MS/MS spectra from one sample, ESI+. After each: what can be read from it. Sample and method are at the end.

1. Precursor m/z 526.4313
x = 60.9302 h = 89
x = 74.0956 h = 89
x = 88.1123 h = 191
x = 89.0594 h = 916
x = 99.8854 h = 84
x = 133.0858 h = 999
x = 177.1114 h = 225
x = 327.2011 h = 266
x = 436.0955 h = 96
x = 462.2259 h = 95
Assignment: Likely formula C27H56O8 ([M+NH4]+, ion C27H60NO8+). Observed at 19.2 min. Energy setting: 30.
Peak formulas, by exact mass: 327.2011: C14H31O8+ (loss of C13H29N)
Structure candidates for C27H56O8 [M+NH4]+, most likely first: CCCCCCCCCCCCCOCCOCCOCCOCCOCCOCCOCCO, p=0.19; CCCCCCCCCCCC(C)OCCOCCOCCOCCOCCOCCOCCO (in silico), p=0.10; something else, p=0.71

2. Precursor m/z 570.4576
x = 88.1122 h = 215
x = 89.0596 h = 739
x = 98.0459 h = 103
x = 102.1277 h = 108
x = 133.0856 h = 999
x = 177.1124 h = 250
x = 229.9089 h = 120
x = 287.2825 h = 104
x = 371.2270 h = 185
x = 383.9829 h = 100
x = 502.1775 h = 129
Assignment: The ion is C29H64NO9+. Class: Organooxygen compounds. Observed at 19.2 min. Energy setting: 30.
Peak formulas, by exact mass: 371.2270: C16H35O9+ (loss of C13H29N); 177.1124: C8H17O4+; 133.0856: C6H13O3+; 89.0596: C4H9O2+

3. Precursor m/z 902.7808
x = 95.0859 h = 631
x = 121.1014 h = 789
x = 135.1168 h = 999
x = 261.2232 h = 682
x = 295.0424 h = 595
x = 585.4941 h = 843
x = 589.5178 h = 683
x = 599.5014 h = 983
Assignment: The ion is C56H104NO7+. Class: Glycerolipids. Observed at 19.2 min. Energy setting: 30.
Peak formulas, by exact mass: 599.5014: C39H67O4+; 589.5178: C38H69O4+; 135.1168: C10H15+; 121.1014: C9H13+; 95.0859: C7H11+

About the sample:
Instrument: Thermo Orbitrap ID-X Tribrid
Study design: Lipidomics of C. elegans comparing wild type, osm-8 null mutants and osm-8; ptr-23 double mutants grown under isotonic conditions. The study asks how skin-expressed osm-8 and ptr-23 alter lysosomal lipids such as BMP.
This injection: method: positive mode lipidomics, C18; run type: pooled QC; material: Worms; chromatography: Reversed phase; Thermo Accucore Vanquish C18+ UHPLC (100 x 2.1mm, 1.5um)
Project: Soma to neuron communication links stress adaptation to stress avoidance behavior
